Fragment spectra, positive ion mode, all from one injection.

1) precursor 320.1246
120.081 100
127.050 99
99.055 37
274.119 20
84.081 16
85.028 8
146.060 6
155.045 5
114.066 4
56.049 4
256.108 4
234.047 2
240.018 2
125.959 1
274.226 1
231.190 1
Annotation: Ion C15H18N3O5+, likely [M+H]+ of C15H17N3O5; structure open. Class: Carboxylic acids and derivatives. Confidence 0.97. Collision energy 30.
Candidates for C15H17N3O5 [M+H]+, with the chance of each: 0.45 CN1CC(=O)N(CC(=O)NC(Cc2ccccc2)C(=O)O)C1=O | 0.55 other
Annotated peaks: 84.081: C5H10N+ | 85.028: C4H5O2+ | 99.055: C4H7N2O+ | 120.081: C8H10N+ | 127.050: C5H7N2O2+ | 146.060: C9H8NO+ | 155.045: C6H7N2O3+ | 274.119: C14H16N3O3+ loss of CH2O2

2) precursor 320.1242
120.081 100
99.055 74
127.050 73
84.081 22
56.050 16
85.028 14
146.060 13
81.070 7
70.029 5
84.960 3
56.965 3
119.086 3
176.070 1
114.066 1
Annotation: Best formula C15H17N3O5 as [M+H]+; not identified further. Collision energy 40.
Annotated peaks: 56.050: C3H6N+ | 70.029: C3H4NO+ | 81.070: C6H9+ | 84.081: C5H10N+ | 85.028: C4H5O2+ | 99.055: C4H7N2O+ | 120.081: C8H10N+ | 127.050: C5H7N2O2+ | 146.060: C9H8NO+

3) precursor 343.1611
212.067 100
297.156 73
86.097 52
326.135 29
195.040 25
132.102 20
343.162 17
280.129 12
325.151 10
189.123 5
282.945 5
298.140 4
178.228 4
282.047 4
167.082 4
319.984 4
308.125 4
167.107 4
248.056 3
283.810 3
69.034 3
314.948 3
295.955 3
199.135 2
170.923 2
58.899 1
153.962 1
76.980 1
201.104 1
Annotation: Ion C14H23N4O6+, likely [M+H]+ of C14H22N4O6; structure open. Class: Carboxylic acids and derivatives. Confidence 0.95. Collision energy 20.
Annotated peaks: 86.097: C5H12N+ | 132.102: C6H14NO2+ | 167.082: C8H11N2O2+ | 189.123: C8H17N2O3+ | 195.040: C8H7N2O4+ | 212.067: C8H10N3O4+ | 280.129: C13H18N3O4+ loss of CH5NO2 | 297.156: C13H21N4O4+ loss of CH2O2 | 298.140: C13H20N3O5+ loss of CH3NO | 325.151: C14H21N4O5+ loss of H2O | 326.135: C14H20N3O6+ loss of NH3 | 343.162: precursor

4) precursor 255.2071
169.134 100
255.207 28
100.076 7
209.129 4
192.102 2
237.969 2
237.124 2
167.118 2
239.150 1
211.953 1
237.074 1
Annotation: The ion is C14H27N2O2+. Confidence 0.93. Collision energy 15.
Annotated peaks: 100.076: C5H10NO+ | 169.134: C9H17N2O+ loss of C5H10O | 255.207: precursor

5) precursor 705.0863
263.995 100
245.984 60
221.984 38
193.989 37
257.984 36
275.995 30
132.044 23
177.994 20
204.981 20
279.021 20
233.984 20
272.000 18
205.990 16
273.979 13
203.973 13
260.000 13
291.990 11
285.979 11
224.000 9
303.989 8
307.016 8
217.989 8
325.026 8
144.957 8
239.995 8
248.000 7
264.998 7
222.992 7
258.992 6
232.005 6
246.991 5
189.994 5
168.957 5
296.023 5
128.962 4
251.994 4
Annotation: Formula only (level 4): C21H23ClF2N6O17, [M+H]+. Collision energy 50.

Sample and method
Source given for the study: Homo sapiens
Title: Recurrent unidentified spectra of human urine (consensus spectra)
